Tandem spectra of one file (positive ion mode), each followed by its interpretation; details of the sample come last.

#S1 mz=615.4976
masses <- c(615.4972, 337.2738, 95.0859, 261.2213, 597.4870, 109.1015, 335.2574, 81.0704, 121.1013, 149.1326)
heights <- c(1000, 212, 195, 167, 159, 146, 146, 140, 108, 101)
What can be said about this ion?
Composition C39H67O5+; not identified further. Estimated probability 0.99. RT 456 s.
Annotated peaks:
81.0704 = C6H9+
95.0859 = C7H11+
109.1015 = C8H13+
121.1013 = C9H13+
149.1326 = C11H17+
261.2213 = C18H29O+
337.2738 = C21H37O3+
597.4870 = C39H65O4+ (loss of H2O)
615.4972 = C39H67O5+ precursor

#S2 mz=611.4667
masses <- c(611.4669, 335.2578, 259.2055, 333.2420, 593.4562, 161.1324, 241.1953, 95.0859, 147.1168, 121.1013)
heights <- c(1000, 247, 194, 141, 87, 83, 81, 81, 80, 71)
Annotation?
Composition C39H63O5+; not identified further. Estimated probability 0.99. RT 461 s.
Annotated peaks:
95.0859 = C7H11+
121.1013 = C9H13+
147.1168 = C11H15+
161.1324 = C12H17+
241.1953 = C18H25+
259.2055 = C18H27O+
333.2420 = C21H33O3+
335.2578 = C21H35O3+
593.4562 = C39H61O4+ (loss of H2O)
611.4669 = C39H63O5+ precursor

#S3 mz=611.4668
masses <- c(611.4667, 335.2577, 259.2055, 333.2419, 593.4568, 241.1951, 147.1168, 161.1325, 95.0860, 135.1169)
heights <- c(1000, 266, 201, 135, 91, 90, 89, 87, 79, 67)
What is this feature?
Composition C39H63O5+; not identified further. Estimated probability 0.99. RT 463 s.
Annotated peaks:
95.0860 = C7H11+
135.1169 = C10H15+
147.1168 = C11H15+
161.1325 = C12H17+
241.1951 = C18H25+
259.2055 = C18H27O+
335.2577 = C21H35O3+
593.4568 = C39H61O4+ (loss of H2O)
611.4667 = C39H63O5+ precursor

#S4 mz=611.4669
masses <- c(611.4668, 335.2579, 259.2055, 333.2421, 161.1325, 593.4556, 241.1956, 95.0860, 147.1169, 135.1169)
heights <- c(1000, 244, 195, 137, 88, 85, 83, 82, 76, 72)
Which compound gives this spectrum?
Composition C39H63O5+; not identified further. Estimated probability 0.99. RT 464 s.
Annotated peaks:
95.0860 = C7H11+
135.1169 = C10H15+
147.1169 = C11H15+
161.1325 = C12H17+
241.1956 = C18H25+
259.2055 = C18H27O+
333.2421 = C21H33O3+
335.2579 = C21H35O3+
593.4556 = C39H61O4+ (loss of H2O)
611.4668 = C39H63O5+ precursor

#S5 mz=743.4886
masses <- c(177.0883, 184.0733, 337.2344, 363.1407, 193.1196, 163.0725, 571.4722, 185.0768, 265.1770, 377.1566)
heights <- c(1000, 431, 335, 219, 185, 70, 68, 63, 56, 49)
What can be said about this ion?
No confident match or formula. RT 478 s.

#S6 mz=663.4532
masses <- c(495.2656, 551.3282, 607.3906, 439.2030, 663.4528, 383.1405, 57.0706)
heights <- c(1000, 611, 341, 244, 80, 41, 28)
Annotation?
Level 2: Tris(2,4-di-tert-butylphenyl)phosphate | C42H63O4P | [M+H]+ | CC(C)(C)c1ccc(OP(=O)(Oc2ccc(C(C)(C)C)cc2C(C)(C)C)Oc2ccc(C(C)(C)C)cc2C(C)(C)C)c(C(C)(C)C)c1 Regioisomers cannot be ruled out by MS2. RT 479 s.
Annotated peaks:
383.1405 = C22H24O4P+
439.2030 = C26H32O4P+
495.2656 = C30H40O4P+
551.3282 = C34H48O4P+
607.3906 = C38H56O4P+ (loss of C4H8)
663.4528 = C42H64O4P+ precursor

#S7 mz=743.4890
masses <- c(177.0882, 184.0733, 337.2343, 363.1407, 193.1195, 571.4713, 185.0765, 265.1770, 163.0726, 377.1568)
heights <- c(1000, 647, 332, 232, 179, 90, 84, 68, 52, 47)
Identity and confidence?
Not annotated. RT 479 s.

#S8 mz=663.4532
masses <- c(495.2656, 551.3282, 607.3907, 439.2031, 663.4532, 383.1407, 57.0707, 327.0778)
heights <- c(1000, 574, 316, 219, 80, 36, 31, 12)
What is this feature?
Neutral formula C42H63O4P ([M+H]+); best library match Tris(2,4-di-tert-butylphenyl)phosphate, SMILES CC(C)(C)c1cc(C(C)(C)C)ccc1OP(=O)(Oc1ccc(C(C)(C)C)cc1C(C)(C)C)Oc1ccc(C(C)(C)C)cc1C(C)(C)C. Stereochemistry is not determined. RT 480 s.
Annotated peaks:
383.1407 = C22H24O4P+
439.2031 = C26H32O4P+
495.2656 = C30H40O4P+
551.3282 = C34H48O4P+
607.3907 = C38H56O4P+ (loss of C4H8)
663.4532 = C42H64O4P+ precursor

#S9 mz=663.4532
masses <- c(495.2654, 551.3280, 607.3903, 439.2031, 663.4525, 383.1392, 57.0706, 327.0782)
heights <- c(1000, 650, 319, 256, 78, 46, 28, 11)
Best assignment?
Level 2: Tris(2,4-di-tert-butylphenyl)phosphate | C42H63O4P | [M+H]+ | CC(C)(C)c1ccc(OP(=O)(Oc2ccc(C(C)(C)C)cc2C(C)(C)C)Oc2ccc(C(C)(C)C)cc2C(C)(C)C)c(C(C)(C)C)c1. RT 485 s.
Annotated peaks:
439.2031 = C26H32O4P+
495.2654 = C30H40O4P+
551.3280 = C34H48O4P+
607.3903 = C38H56O4P+ (loss of C4H8)
663.4525 = C42H64O4P+ precursor

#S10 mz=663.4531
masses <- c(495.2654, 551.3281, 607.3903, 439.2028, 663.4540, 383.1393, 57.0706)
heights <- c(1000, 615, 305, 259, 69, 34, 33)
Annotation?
[M+H]+, C42H63O4P, CC(C)(C)c1ccc(OP(=O)(Oc2ccc(C(C)(C)C)cc2C(C)(C)C)Oc2ccc(C(C)(C)C)cc2C(C)(C)C)c(C(C)(C)C)c1, Tris(2,4-di-tert-butylphenyl)phosphate [level 2] A positional isomer or stereoisomer could give the same spectrum. RT 486 s.
Annotated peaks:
439.2028 = C26H32O4P+
495.2654 = C30H40O4P+
551.3281 = C34H48O4P+
607.3903 = C38H56O4P+ (loss of C4H8)
663.4540 = C42H64O4P+ precursor

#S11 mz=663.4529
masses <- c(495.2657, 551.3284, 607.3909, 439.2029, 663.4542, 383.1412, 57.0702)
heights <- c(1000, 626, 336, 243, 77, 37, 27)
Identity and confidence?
Level 2: Tris(2,4-di-tert-butylphenyl)phosphate | C42H63O4P | [M+H]+ | CC(C)(C)c1ccc(OP(=O)(Oc2ccc(C(C)(C)C)cc2C(C)(C)C)Oc2ccc(C(C)(C)C)cc2C(C)(C)C)c(C(C)(C)C)c1 Stereochemistry is not determined. RT 487 s.
Annotated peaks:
383.1412 = C22H24O4P+
439.2029 = C26H32O4P+
495.2657 = C30H40O4P+
551.3284 = C34H48O4P+
607.3909 = C38H56O4P+ (loss of C4H8)
663.4542 = C42H64O4P+ precursor

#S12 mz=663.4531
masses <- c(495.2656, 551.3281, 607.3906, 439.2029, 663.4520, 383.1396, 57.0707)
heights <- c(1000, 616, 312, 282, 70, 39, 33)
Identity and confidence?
C42H63O4P, seen as [M+H]+. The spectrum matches Tris(2,4-di-tert-butylphenyl)phosphate, CC(C)(C)c1ccc(OP(=O)(Oc2ccc(C(C)(C)C)cc2C(C)(C)C)Oc2ccc(C(C)(C)C)cc2C(C)(C)C)c(C(C)(C)C)c1 (MSI level 2). A positional isomer or stereoisomer could give the same spectrum. RT 488 s.
Annotated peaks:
439.2029 = C26H32O4P+
495.2656 = C30H40O4P+
551.3281 = C34H48O4P+
607.3906 = C38H56O4P+ (loss of C4H8)
663.4520 = C42H64O4P+ precursor

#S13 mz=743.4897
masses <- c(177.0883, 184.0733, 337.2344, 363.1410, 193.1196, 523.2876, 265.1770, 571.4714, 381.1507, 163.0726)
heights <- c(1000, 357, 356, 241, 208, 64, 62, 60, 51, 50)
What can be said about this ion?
Unknown. RT 489 s.

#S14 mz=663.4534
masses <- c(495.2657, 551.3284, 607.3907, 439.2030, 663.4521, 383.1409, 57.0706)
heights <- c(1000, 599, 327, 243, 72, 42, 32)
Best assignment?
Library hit: Tris(2,4-di-tert-butylphenyl)phosphate; C42H63O4P; [M+H]+; CC(C)(C)c1ccc(OP(=O)(Oc2ccc(C(C)(C)C)cc2C(C)(C)C)Oc2ccc(C(C)(C)C)cc2C(C)(C)C)c(C(C)(C)C)c1. RT 490 s.
Annotated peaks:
383.1409 = C22H24O4P+
439.2030 = C26H32O4P+
495.2657 = C30H40O4P+
551.3284 = C34H48O4P+
607.3907 = C38H56O4P+ (loss of C4H8)
663.4521 = C42H64O4P+ precursor

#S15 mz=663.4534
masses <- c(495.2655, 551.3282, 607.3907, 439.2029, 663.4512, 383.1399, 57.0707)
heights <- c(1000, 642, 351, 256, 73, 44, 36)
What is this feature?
Level 2: Tris(2,4-di-tert-butylphenyl)phosphate | C42H63O4P | [M+H]+ | CC(C)(C)c1ccc(OP(=O)(Oc2ccc(C(C)(C)C)cc2C(C)(C)C)Oc2ccc(C(C)(C)C)cc2C(C)(C)C)c(C(C)(C)C)c1. RT 491 s.
Annotated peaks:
439.2029 = C26H32O4P+
495.2655 = C30H40O4P+
551.3282 = C34H48O4P+
607.3907 = C38H56O4P+ (loss of C4H8)
663.4512 = C42H64O4P+ precursor

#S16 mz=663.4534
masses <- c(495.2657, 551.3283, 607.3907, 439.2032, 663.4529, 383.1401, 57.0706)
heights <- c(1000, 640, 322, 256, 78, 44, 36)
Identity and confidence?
Level 2: Tris(2,4-di-tert-butylphenyl)phosphate | C42H63O4P | [M+H]+ | CC(C)(C)c1ccc(OP(=O)(Oc2ccc(C(C)(C)C)cc2C(C)(C)C)Oc2ccc(C(C)(C)C)cc2C(C)(C)C)c(C(C)(C)C)c1. RT 492 s.
Annotated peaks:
383.1401 = C22H24O4P+
439.2032 = C26H32O4P+
495.2657 = C30H40O4P+
551.3283 = C34H48O4P+
607.3907 = C38H56O4P+ (loss of C4H8)
663.4529 = C42H64O4P+ precursor

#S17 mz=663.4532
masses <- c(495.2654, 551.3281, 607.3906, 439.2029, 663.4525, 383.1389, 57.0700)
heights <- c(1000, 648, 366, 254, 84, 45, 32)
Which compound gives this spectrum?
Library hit: Tris(2,4-di-tert-butylphenyl)phosphate; C42H63O4P; [M+H]+; CC(C)(C)c1ccc(OP(=O)(Oc2ccc(C(C)(C)C)cc2C(C)(C)C)Oc2ccc(C(C)(C)C)cc2C(C)(C)C)c(C(C)(C)C)c1. RT 493 s.
Annotated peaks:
439.2029 = C26H32O4P+
495.2654 = C30H40O4P+
551.3281 = C34H48O4P+
607.3906 = C38H56O4P+ (loss of C4H8)
663.4525 = C42H64O4P+ precursor

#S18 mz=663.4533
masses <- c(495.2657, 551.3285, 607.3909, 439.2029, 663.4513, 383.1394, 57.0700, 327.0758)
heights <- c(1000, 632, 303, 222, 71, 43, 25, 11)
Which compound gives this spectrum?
[M+H]+ of Tris(2,4-di-tert-butylphenyl)phosphate (C42H63O4P); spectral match. CC(C)(C)c1cc(C(C)(C)C)ccc1OP(=O)(Oc1ccc(C(C)(C)C)cc1C(C)(C)C)Oc1ccc(C(C)(C)C)cc1C(C)(C)C Stereochemistry is not determined. RT 494 s.
Annotated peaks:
439.2029 = C26H32O4P+
495.2657 = C30H40O4P+
551.3285 = C34H48O4P+
607.3909 = C38H56O4P+ (loss of C4H8)
663.4513 = C42H64O4P+ precursor

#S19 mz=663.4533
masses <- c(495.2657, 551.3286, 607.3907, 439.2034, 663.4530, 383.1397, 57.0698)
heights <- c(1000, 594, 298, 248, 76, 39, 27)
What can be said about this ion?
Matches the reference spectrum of Tris(2,4-di-tert-butylphenyl)phosphate. Formula C42H63O4P, ion [M+H]+, structure CC(C)(C)c1ccc(OP(=O)(Oc2ccc(C(C)(C)C)cc2C(C)(C)C)Oc2ccc(C(C)(C)C)cc2C(C)(C)C)c(C(C)(C)C)c1. A positional isomer or stereoisomer could give the same spectrum. RT 495 s.
Annotated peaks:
439.2034 = C26H32O4P+
495.2657 = C30H40O4P+
551.3286 = C34H48O4P+
607.3907 = C38H56O4P+ (loss of C4H8)
663.4530 = C42H64O4P+ precursor

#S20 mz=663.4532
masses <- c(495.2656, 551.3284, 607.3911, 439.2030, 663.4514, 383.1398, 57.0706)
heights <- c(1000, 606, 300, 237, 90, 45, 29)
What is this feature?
Level 2: Tris(2,4-di-tert-butylphenyl)phosphate | C42H63O4P | [M+H]+ | CC(C)(C)c1ccc(OP(=O)(Oc2ccc(C(C)(C)C)cc2C(C)(C)C)Oc2ccc(C(C)(C)C)cc2C(C)(C)C)c(C(C)(C)C)c1 A positional isomer or stereoisomer could give the same spectrum. RT 496 s.
Annotated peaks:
439.2030 = C26H32O4P+
495.2656 = C30H40O4P+
551.3284 = C34H48O4P+
607.3911 = C38H56O4P+ (loss of C4H8)
663.4514 = C42H64O4P+ precursor

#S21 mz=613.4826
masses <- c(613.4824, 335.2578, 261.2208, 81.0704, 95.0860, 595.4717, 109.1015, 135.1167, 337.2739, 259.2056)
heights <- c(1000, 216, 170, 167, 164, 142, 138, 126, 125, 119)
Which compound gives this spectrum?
C39H65O5+; most likely C39H64O5 as [M+H]+. No structure assigned. Estimated probability 0.98. RT 497 s.
Annotated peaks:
81.0704 = C6H9+
95.0860 = C7H11+
109.1015 = C8H13+
135.1167 = C10H15+
259.2056 = C18H27O+
261.2208 = C18H29O+
335.2578 = C21H35O3+
337.2739 = C21H37O3+
595.4717 = C39H63O4+ (loss of H2O)
613.4824 = C39H65O5+ precursor

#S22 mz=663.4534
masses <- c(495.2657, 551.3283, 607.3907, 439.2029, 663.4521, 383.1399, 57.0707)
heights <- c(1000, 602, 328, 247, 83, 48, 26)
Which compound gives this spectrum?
[M+H]+ of Tris(2,4-di-tert-butylphenyl)phosphate (C42H63O4P); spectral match. CC(C)(C)c1ccc(OP(=O)(Oc2ccc(C(C)(C)C)cc2C(C)(C)C)Oc2ccc(C(C)(C)C)cc2C(C)(C)C)c(C(C)(C)C)c1. RT 498 s.
Annotated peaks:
439.2029 = C26H32O4P+
495.2657 = C30H40O4P+
551.3283 = C34H48O4P+
607.3907 = C38H56O4P+ (loss of C4H8)
663.4521 = C42H64O4P+ precursor

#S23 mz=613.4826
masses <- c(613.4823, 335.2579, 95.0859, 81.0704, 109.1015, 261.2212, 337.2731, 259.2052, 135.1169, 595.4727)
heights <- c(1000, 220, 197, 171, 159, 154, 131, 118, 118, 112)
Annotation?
Composition C39H65O5+; not identified further. Estimated probability 1.00. RT 499 s.
Annotated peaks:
81.0704 = C6H9+
95.0859 = C7H11+
109.1015 = C8H13+
135.1169 = C10H15+
259.2052 = C18H27O+
261.2212 = C18H29O+
335.2579 = C21H35O3+
595.4727 = C39H63O4+ (loss of H2O)
613.4823 = C39H65O5+ precursor

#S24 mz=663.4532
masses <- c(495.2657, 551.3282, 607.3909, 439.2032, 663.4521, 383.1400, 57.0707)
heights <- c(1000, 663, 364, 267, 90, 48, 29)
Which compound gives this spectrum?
Level 2: Tris(2,4-di-tert-butylphenyl)phosphate | C42H63O4P | [M+H]+ | c1cc(C(C)(C)C)cc(C(C)(C)C)c1OP(=O)(Oc1ccc(C(C)(C)C)cc1C(C)(C)C)Oc1ccc(C(C)(C)C)cc1C(C)(C)C. RT 499 s.
Annotated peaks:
439.2032 = C26H32O4P+
495.2657 = C30H40O4P+
551.3282 = C34H48O4P+
607.3909 = C38H56O4P+ (loss of C4H8)
663.4521 = C42H64O4P+ precursor

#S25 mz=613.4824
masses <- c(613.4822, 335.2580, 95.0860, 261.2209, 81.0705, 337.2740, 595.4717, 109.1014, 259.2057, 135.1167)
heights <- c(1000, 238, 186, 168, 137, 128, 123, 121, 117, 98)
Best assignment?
Composition C39H65O5+; not identified further. Estimated probability 1.00. RT 500 s.
Annotated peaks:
81.0705 = C6H9+
95.0860 = C7H11+
109.1014 = C8H13+
135.1167 = C10H15+
259.2057 = C18H27O+
261.2209 = C18H29O+
335.2580 = C21H35O3+
337.2740 = C21H37O3+
595.4717 = C39H63O4+ (loss of H2O)
613.4822 = C39H65O5+ precursor

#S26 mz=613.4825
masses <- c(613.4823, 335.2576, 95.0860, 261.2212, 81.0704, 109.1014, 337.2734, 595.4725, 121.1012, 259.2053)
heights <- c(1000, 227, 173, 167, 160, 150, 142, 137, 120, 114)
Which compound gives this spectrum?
Composition C39H65O5+; not identified further. Likely class: Glycerolipids. Estimated probability 1.00. RT 502 s.
Annotated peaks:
81.0704 = C6H9+
95.0860 = C7H11+
109.1014 = C8H13+
121.1012 = C9H13+
259.2053 = C18H27O+
261.2212 = C18H29O+
335.2576 = C21H35O3+
337.2734 = C21H37O3+
595.4725 = C39H63O4+ (loss of H2O)
613.4823 = C39H65O5+ precursor

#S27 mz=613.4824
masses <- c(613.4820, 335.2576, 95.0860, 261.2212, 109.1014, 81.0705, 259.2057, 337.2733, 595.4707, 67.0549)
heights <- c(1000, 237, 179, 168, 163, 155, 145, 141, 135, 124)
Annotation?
Composition C39H65O5+; not identified further. Estimated probability 1.00. RT 503 s.
Annotated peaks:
67.0549 = C5H7+
81.0705 = C6H9+
95.0860 = C7H11+
109.1014 = C8H13+
259.2057 = C18H27O+
261.2212 = C18H29O+
335.2576 = C21H35O3+
337.2733 = C21H37O3+
613.4820 = C39H65O5+ precursor

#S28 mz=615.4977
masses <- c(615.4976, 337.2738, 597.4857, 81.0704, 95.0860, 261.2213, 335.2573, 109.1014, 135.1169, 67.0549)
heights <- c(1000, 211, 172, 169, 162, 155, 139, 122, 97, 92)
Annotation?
C39H67O5+; most likely C39H66O5 as [M+H]+. No structure assigned. Estimated probability 0.96. RT 506 s.
Annotated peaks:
67.0549 = C5H7+
81.0704 = C6H9+
95.0860 = C7H11+
109.1014 = C8H13+
135.1169 = C10H15+
261.2213 = C18H29O+
337.2738 = C21H37O3+
615.4976 = C39H67O5+ precursor

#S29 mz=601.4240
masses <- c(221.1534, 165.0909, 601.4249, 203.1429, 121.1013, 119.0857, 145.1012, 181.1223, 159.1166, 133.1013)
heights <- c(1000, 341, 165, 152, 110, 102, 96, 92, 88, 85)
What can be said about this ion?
Composition C40H57O4+; not identified further. Estimated probability 1.00. RT 506 s.
Annotated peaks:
119.0857 = C9H11+
121.1013 = C9H13+
133.1013 = C10H13+
145.1012 = C11H13+
159.1166 = C12H15+
165.0909 = C10H13O2+
181.1223 = C11H17O2+
203.1429 = C14H19O+
221.1534 = C14H21O2+
601.4249 = C40H57O4+ precursor

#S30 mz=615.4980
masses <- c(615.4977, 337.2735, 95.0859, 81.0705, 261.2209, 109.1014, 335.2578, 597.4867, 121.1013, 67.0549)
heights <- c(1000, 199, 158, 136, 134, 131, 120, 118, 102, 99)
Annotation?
Composition C39H67O5+; not identified further. Likely class: Glycerolipids. Estimated probability 0.99. RT 507 s.
Annotated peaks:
67.0549 = C5H7+
81.0705 = C6H9+
95.0859 = C7H11+
109.1014 = C8H13+
121.1013 = C9H13+
261.2209 = C18H29O+
335.2578 = C21H35O3+
337.2735 = C21H37O3+
615.4977 = C39H67O5+ precursor

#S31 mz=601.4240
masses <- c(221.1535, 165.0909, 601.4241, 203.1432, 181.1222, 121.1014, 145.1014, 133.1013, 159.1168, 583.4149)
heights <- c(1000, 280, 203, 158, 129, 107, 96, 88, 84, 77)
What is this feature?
Composition C40H57O4+; not identified further. Estimated probability 1.00. RT 508 s.
Annotated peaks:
121.1014 = C9H13+
133.1013 = C10H13+
145.1014 = C11H13+
159.1168 = C12H15+
165.0909 = C10H13O2+
181.1222 = C11H17O2+
203.1432 = C14H19O+
221.1535 = C14H21O2+
583.4149 = C40H55O3+ (loss of H2O)
601.4241 = C40H57O4+ precursor

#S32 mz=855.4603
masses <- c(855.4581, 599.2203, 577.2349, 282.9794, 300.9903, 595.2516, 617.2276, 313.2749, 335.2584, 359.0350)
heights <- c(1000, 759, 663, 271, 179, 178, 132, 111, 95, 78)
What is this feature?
Unknown. RT 508 s.

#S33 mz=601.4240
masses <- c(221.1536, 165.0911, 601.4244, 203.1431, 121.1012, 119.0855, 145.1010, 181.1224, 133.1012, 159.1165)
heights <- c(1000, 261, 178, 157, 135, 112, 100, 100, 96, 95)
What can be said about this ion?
Composition C40H57O4+; not identified further. Estimated probability 1.00. RT 509 s.
Annotated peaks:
119.0855 = C9H11+
121.1012 = C9H13+
133.1012 = C10H13+
145.1010 = C11H13+
159.1165 = C12H15+
165.0911 = C10H13O2+
181.1224 = C11H17O2+
203.1431 = C14H19O+
221.1536 = C14H21O2+
601.4244 = C40H57O4+ precursor

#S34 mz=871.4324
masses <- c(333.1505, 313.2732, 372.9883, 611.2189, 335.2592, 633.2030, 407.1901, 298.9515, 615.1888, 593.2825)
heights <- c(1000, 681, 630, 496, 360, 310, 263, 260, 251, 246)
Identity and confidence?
Not annotated. RT 509 s.

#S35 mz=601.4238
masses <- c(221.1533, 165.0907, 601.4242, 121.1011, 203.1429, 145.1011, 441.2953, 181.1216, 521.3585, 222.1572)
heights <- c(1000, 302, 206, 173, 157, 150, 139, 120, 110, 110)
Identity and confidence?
Composition C40H57O4+; not identified further. Likely class: Prenol lipids. Estimated probability 1.00. RT 510 s.
Annotated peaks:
121.1011 = C9H13+
145.1011 = C11H13+
165.0907 = C10H13O2+
203.1429 = C14H19O+
221.1533 = C14H21O2+
601.4242 = C40H57O4+ precursor

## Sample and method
Source: Saxifraga stolonifera
Acquired on: Orbitrap Fusion
Setting: botanical garden, adult live plants
Material: leaf
Study: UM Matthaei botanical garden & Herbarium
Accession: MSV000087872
